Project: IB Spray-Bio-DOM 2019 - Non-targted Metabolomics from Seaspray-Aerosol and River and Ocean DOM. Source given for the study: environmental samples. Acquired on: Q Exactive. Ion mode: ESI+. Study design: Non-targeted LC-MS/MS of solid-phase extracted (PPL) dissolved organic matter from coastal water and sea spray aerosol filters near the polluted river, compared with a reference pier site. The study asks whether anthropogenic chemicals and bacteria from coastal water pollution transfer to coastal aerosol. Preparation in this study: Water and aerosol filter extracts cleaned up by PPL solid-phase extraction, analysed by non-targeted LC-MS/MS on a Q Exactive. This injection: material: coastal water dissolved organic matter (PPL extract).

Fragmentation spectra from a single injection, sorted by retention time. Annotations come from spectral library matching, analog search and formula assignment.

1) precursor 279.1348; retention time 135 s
83.049:3 84.045:9[C4H6NO+] 85.029:3 87.044:6[C4H7O2+] 91.054:5[C7H7+] 97.029:3 101.060:2 102.055:48[C4H8NO2+] 109.065:3 111.044:3 112.040:5[C5H6NO2+] 113.060:2 114.055:3 116.071:64[C5H10NO2+] 119.050:5[C8H7O+] 120.081:14[C8H10N+] 121.065:2 129.055:2 132.066:13[C5H10NO3+] 136.076:69[C8H10NO+] 144.066:96[C6H10NO3+] 146.060:63[C9H8NO+] 147.044:4[C9H7O2+] 149.024:24[C8H5O3+] 173.097:3 201.091:2 207.033:2 233.011:4 233.130:5[C13H17N2O2+ loss of CH2O2] 233.154:2 234.079:7 261.086:7 261.125:14 261.151:2 262.109:4 279.135:100[C14H19N2O4+ (precursor)]
-> Likely formula C14H18N2O4 ([M+H]+, ion C14H19N2O4+). Class: Carboxylic acids and derivatives.

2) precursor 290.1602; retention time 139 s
84.045:3[C4H6NO+] 85.029:73[C4H5O2+] 86.097:3 87.044:5[C4H7O2+] 96.045:6[C5H6NO+] 98.060:4[C5H8NO+] 99.044:3[C5H7O2+] 100.076:3[C5H10NO+] 101.060:26[C5H9O2+] 109.065:3 112.076:6[C6H10NO+] 115.039:9[C5H7O3+] 115.076:20[C6H11O2+] 126.055:10[C6H8NO2+] 129.055:51[C6H9O3+] 130.087:3[C6H12NO2+] 138.055:57[C7H8NO2+] 138.091:7[C8H12NO+] 144.102:6[C7H14NO2+] 147.065:3[C6H11O4+] 167.070:2 168.066:12 172.097:5[C8H14NO3+] 191.070:2 199.061:6 209.082:3 213.124:3 217.071:23[C9H13O6+ loss of C4H11N] 227.091:2 230.139:27[C11H20NO4+ loss of C2H4O2] 231.087:13[C10H15O6+ loss of C3H9N] 237.076:3 245.150:4 255.087:4 272.151:18 290.163:100[C13H24NO6+ (precursor)]
-> CAR 6:1;O2, C13H23NO6, [M+H]+; acylcarnitine by its class-specific fragments. Only the carbons, unsaturation and extra oxygens of the chain are known.

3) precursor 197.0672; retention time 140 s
81.070:1 93.070:1 95.049:1 95.086:1 97.076:1 105.070:2 107.086:1 109.065:1 109.102:1 112.051:1 119.086:1 123.081:1 123.117:1 133.075:1 133.101:2 135.117:1 137.060:2 137.096:2 137.107:1 140.046:44[C5H6N3O2+ loss of C2H3NO] 151.050:2 151.075:2 151.087:2 151.112:1 151.124:1 156.066:2 158.056:8[C5H8N3O3+ loss of C2HN] 161.071:1 161.096:1 162.055:1 179.070:1 179.083:4 179.105:4 179.119:1 180.065:2 197.067:100[C7H9N4O3+ (precursor)]
-> Likely formula C7H8N4O3 ([M+H]+, ion C7H9N4O3+).
Ranked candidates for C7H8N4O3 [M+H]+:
- 0.16 1,7-dimethyluric acid, Cn1c(=O)[nH]c2[nH]c(=O)n(C)c2c1=O
- 0.84 not listed

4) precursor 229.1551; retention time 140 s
83.049:5[C5H7O+] 84.081:4[C5H10N+] 86.097:61[C5H12N+] 95.049:4 95.086:6[C7H11+] 98.060:5[C5H8NO+] 100.076:5[C5H10NO+] 105.070:4 109.065:6[C7H9O+] 112.076:5[C6H10NO+] 115.039:8[C5H7O3+] 115.076:31[C6H11O2+] 116.071:98[C5H10NO2+] 119.086:5[C9H11+] 123.081:5[C8H11O+] 132.102:4[C6H14NO2+ loss of C5H7NO] 137.060:6[C8H9O2+ loss of C3H12N2O] 137.096:4[C9H13O+ loss of C2H8N2O2] 141.103:4[C7H13N2O+ loss of C4H8O2] 151.040:4 151.076:6[C9H11O2+ loss of C2H10N2O] 165.055:5 165.091:7[C10H13O2+ loss of CH8N2O] 169.085:5 169.097:5[C8H13N2O2+ loss of C3H8O] 183.078:7 183.114:9[C9H15N2O2+ loss of C2H6O] 184.061:5 184.097:5[C9H14NO3+ loss of C2H7N] 187.108:7[C8H15N2O3+ loss of C3H6] 193.087:5 197.093:11 211.113:7 211.147:4 212.093:8 229.156:100[C11H21N2O3+ (precursor)]
-> Likely formula C11H20N2O3 ([M+H]+, ion C11H21N2O3+). Class: Carboxylic acids and derivatives.

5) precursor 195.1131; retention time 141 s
79.054:1[C6H7+] 81.070:1[C6H9+] 89.060:18 93.070:2[C7H9+] 95.050:1[C6H7O+] 95.086:1[C7H11+] 98.060:10[C5H8NO+ loss of C5H7NO] 105.070:1[C8H9+ loss of C2H6N2O2] 106.999:1 107.070:1 107.086:2[C8H11+ loss of C2H4N2O2] 121.065:2[C8H9O+ loss of C2H6N2O] 121.076:6[C7H9N2+ loss of C3H6O2] 121.101:2[C9H13+ loss of CH2N2O2] 131.086:1 133.086:5 135.044:1[C8H7O2+ loss of C2H8N2] 135.080:3[C9H11O+ loss of CH4N2O] 135.092:2[C8H11N2+ loss of C2H4O2] 135.117:2 138.115:1 149.060:1[C9H9O2+ loss of CH6N2] 149.096:3 149.107:1[C9H13N2+ loss of CH2O2] 150.055:1[C8H8NO2+ loss of C2H7N] 151.096:1 153.055:2 163.095:1 165.089:1 167.070:1 177.040:1 177.054:2 177.068:1 177.088:1 177.110:2 195.113:100[C10H15N2O2+ (precursor)]
-> Ion formula C10H15N2O2+; adduct and structure open.

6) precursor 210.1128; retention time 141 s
83.049:5[C5H7O+] 87.044:8[C4H7O2+] 96.044:3 97.076:2 101.060:12[C5H9O2+] 103.075:2 110.060:11[C6H8NO+] 115.076:100[C6H11O2+ loss of C5H5NO] 117.055:20[C5H9O3+ loss of C6H7N] 122.060:2 124.076:2 136.076:4[C8H10NO+ loss of C3H6O2] 150.055:6[C8H8NO2+ loss of C3H8O] 150.091:6[C9H12NO+ loss of C2H4O2] 164.070:9[C9H10NO2+ loss of C2H6O] 164.107:7[C10H14NO+ loss of CH2O2] 175.042:3 175.096:2 178.050:2 178.086:2 182.082:11[C9H12NO3+ loss of C2H4] 182.118:3 192.065:8 192.102:23[C11H14NO2+ loss of H2O] 192.137:4 210.113:99[C11H16NO3+ (precursor)]
-> Ion formula C11H16NO3+; adduct and structure open.

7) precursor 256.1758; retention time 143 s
89.060:100[C4H9O2+ (*CCOCCO)] 107.070:3 133.086:68[C6H13O3+ (*CCOCCOCCO)] 151.097:6[C6H15O4+ (*OCCOCCOCCO)] 177.112:10[C8H17O4+ (*CCOCCOCCOCCO)] 195.123:4[C8H19O5+ (*OCCOCCOCCOCCO)] 239.149:70[C10H23O6+ loss of NH3]
-> C10H22O6, seen as [M+NH4]+; assigned to pentaethylene glycol, OCCOCCOCCOCCOCCO. Class: Organooxygen compounds.
Ranked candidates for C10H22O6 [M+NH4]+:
- 0.91 pentaethylene glycol, OCCOCCOCCOCCOCCO
- 0.09 not listed

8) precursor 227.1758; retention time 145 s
79.055:2[C6H7+] 93.070:1[C7H9+] 95.049:1 95.086:1 96.081:20[C6H10N+] 97.065:2[C6H9O+] 107.086:1[C8H11+] 109.065:1 111.044:1 113.107:4[C6H13N2+] 114.092:14[C6H12NO+] 115.075:1[C6H11O2+] 121.065:1[C8H9O+] 121.102:1 125.071:1[C6H9N2O+] 135.081:1[C9H11O+ loss of C3H12N2O] 135.117:1 149.060:1 149.097:1[C10H13O+ loss of C2H10N2O] 149.133:1 163.075:1 163.112:1 165.089:2 167.070:1 167.082:1 167.119:1 181.083:1 181.099:1 181.136:1 209.058:1 209.093:1 209.129:2 209.165:22[C12H21N2O+ loss of H2O] 210.041:1 210.112:1 227.176:100[C12H23N2O2+ (precursor)]
-> Ion formula C12H23N2O2+; adduct and structure open.

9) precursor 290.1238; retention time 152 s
84.045:5[C4H6NO+] 85.029:7[C4H5O2+] 96.045:6[C5H6NO+] 98.060:7[C5H8NO+] 99.044:7[C5H7O2+] 109.029:3 126.055:18[C6H8NO2+] 129.055:4[C6H9O3+] 138.055:100[C7H8NO2+] 144.066:22[C6H10NO3+] 168.066:18[C8H10NO3+] 186.076:12[C8H12NO4+] 232.088:3
-> Ion formula C12H20NO7+; adduct and structure open. Class: Organooxygen compounds.

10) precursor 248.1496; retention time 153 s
83.050:2 88.076:100[C4H10NO+] 97.065:2 106.086:15[C4H12NO2+] 111.044:7[C6H7O2+] 115.076:3 116.071:2 129.055:3 142.087:2 143.071:3 155.071:8[C8H11O3+ loss of C3H11NO2] 185.081:2 187.097:22[C9H15O4+ loss of C2H7NO] 195.066:3 202.107:2 213.076:3 230.119:2 230.139:7[C11H20NO4+ loss of H2O] 248.150:20[C11H22NO5+ (precursor)]
-> Likely formula C11H21NO5 ([M+H]+, ion C11H22NO5+).
Ranked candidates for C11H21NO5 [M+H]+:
- 0.08 7-[bis(2-hydroxyethyl)amino]-7-oxoheptanoic acid, O=C(O)CCCCCC(=O)N(CCO)CCO
- 0.06 O=C(O)CCCCCC(=O)OCCNCCO (in silico)
- 0.86 not listed

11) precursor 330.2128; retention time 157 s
83.049:6[C5H7O+] 84.081:3 86.060:3 87.044:16[C4H7O2+] 89.060:100[C4H9O2+] 95.049:3 99.044:6[C5H7O2+] 101.060:87[C5H9O2+] 103.039:5[C4H7O3+] 107.071:8[C4H11O3+] 115.076:6[C6H11O2+] 116.071:5 119.071:6[C5H11O3+] 127.076:6[C7H11O2+] 128.071:3 130.086:4 133.086:40[C6H13O3+] 145.086:58[C7H13O3+] 151.097:10[C6H15O4+] 155.118:4 163.097:12[C7H15O4+] 177.113:5[C8H17O4+] 183.113:2 189.113:3 195.123:4[C8H19O5+] 207.123:20 225.134:6[C9H21O6+] 251.149:4 269.160:5[C11H25O7+ loss of C2H7NO] 270.170:2 272.150:3 295.082:4 312.181:3 313.092:3 313.127:2 313.186:80[C13H29O8+ loss of NH3]
-> Likely formula C13H28O8 ([M+NH4]+, ion C13H32NO8+). Class: Glycerolipids.
Ranked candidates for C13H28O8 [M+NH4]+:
- 0.07 OCCOCCOCCOCC(O)COCCOCCO (in silico)
- 0.04 OCCOCCOCCOCCOCC(O)COCCO (in silico)
- 0.03 pentaerythritol ethoxylate (3/4 EO/OH), OCCOCC(COCCO)(COCCO)COCCO
- 0.86 not listed

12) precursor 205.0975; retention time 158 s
91.054:2 111.104:3 118.065:11[C8H8N+ loss of C3H5NO2] 120.110:2 129.115:2 132.081:5[C9H10N+ loss of C2H3NO2] 142.123:3 144.081:12[C10H10N+ loss of CH3NO2] 145.076:3 145.101:3 146.060:76[C9H8NO+ loss of C2H5NO] 159.092:9[C10H11N2+ loss of CH2O2] 159.117:2 170.060:4[C11H8NO+ loss of H2O + NH3] 173.072:3 188.071:100[C11H10NO2+ loss of NH3] 205.098:55[C11H13N2O2+ (precursor)]
-> Putatively Tryptophan (C11H12N2O2, [M+H]+): NC(Cc1c[nH]c2ccccc12)C(=O)O The spectrum does not separate it from O=C(O)CNCc1c[nH]c2ccccc12. Compound class: Organoheterocyclic compounds > Indoles and derivatives.

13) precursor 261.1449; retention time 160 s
84.045:40[C4H6NO+] 84.081:5 86.060:3[C4H8NO+] 86.097:100[C5H12N+] 91.054:2 93.070:2 95.049:3 99.044:3 101.060:2 107.049:5 115.075:3 123.081:2 130.050:15[C5H8NO3+] 130.087:4 132.102:76[C6H14NO2+] 142.050:3[C6H8NO3+] 151.076:4 152.107:2[C9H14NO+] 169.086:4[C9H13O3+ loss of C2H8N2O2] 179.107:3 197.081:2 197.129:7 198.113:19[C10H16NO3+ loss of CH5NO2] 243.079:3 243.108:2 243.137:3 244.119:18[C11H18NO5+ loss of NH3] 261.148:9[C11H21N2O5+ (precursor)]
-> [M+H]+ of gamma-Glutamylleucine (C11H20N2O5); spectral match. CC(C)CC(NC(=O)CCC(N)C(=O)O)C(=O)O Stereochemistry is not determined. (Carboxylic acids and derivatives)

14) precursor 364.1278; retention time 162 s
89.060:16[C4H9O2+] 103.039:2 117.055:100[C5H9O3+] 133.086:18[C6H13O3+] 161.081:7[C7H13O4+] 207.123:3 267.144:69[C11H23O7+ loss of H3NO3S] 284.171:3
-> Likely formula C11H22O10S ([M+NH4]+, ion C11H26NO10S+). Class: Organic sulfuric acids and derivatives.
Ranked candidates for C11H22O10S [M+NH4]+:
- 0.22 COC(=O)COCCOCCOCCOCCOS(=O)(=O)O (in silico)
- 0.78 not listed

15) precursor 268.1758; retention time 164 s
87.044:6[C4H7O2+] 89.060:5[C4H9O2+] 101.060:3 103.039:3 115.075:2 117.055:100[C5H9O3+] 118.058:3 133.086:2 135.065:3 161.081:3 163.097:10[C7H15O4+] 191.092:4[C8H15O5+ loss of C3H11NO] 208.096:2 218.081:3 222.076:3 222.111:3 223.118:77[C9H19O6+ loss of C2H7N] 236.090:3 250.071:5 250.105:8 250.146:5 268.173:5[C11H26NO6+ (precursor)]
-> Likely formula C11H22O6 ([M+NH4]+, ion C11H26NO6+). Class: Carboxylic acids and derivatives.
Ranked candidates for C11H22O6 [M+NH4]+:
- 0.11 methyl 2-[2-[2-(2-ethoxyethoxy)ethoxy]ethoxy]acetate, CCOCCOCCOCCOCC(=O)OC
- 0.89 not listed

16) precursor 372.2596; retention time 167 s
84.045:4 84.081:7 85.029:3 86.060:3 87.044:6[C4H7O2+] 89.060:100[C4H9O2+] 97.065:3 99.044:5[C5H7O2+] 101.060:7[C5H9O2+] 103.039:19[C4H7O3+] 107.071:4[C4H11O3+] 111.044:3 114.055:12 115.040:3 115.076:7[C6H11O2+] 116.071:5 117.055:5[C5H9O3+] 128.071:5 133.086:92[C6H13O3+] 142.086:3 171.102:27[C9H15O3+] 172.133:4[C9H18NO2+] 177.112:30[C8H17O4+] 184.063:4 239.149:5[C10H23O6+] 283.176:4 308.115:3 309.098:3 327.202:80[C14H31O8+ loss of C2H7N] 336.111:3 337.093:8 337.129:3 354.117:5 354.160:20 355.104:4 372.260:8[C16H38NO8+ (precursor)]
-> Likely formula C16H34O8 ([M+NH4]+, ion C16H38NO8+). Class: Organooxygen compounds.
Ranked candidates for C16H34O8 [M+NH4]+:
- 0.20 CCOCCOCCOCCOCCOCCOCCOCCO
- 0.80 not listed

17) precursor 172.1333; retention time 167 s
91.054:2[C7H7+ loss of C2H11NO2] 93.070:2[C7H9+ loss of C2H9NO2] 95.086:7[C7H11+ loss of C2H7NO2] 109.101:4[C8H13+ loss of CH5NO2] 112.076:2 119.086:8[C9H11+ loss of 2 H2O + NH3] 137.096:39[C9H13O+ loss of H2O + NH3] 140.041:2 154.088:3 154.123:100[C9H16NO+ loss of H2O] 155.107:5[C9H15O2+ loss of NH3] 172.133:58[C9H18NO2+ (precursor)]
-> C9H17NO2, seen as [M+H]+. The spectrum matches gabapentin, NCC1(CC(=O)O)CCCCC1 (MSI level 2). Class: Organic acids and derivatives > Carboxylic acids and derivatives.

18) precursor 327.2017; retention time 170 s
87.044:3 89.060:100[C4H9O2+] 107.070:3 133.086:56[C6H13O3+] 177.113:11[C8H17O4+] 327.200:9[C14H31O8+ (precursor)]
-> Ion formula C14H31O8+; adduct and structure open. Class: Organooxygen compounds.
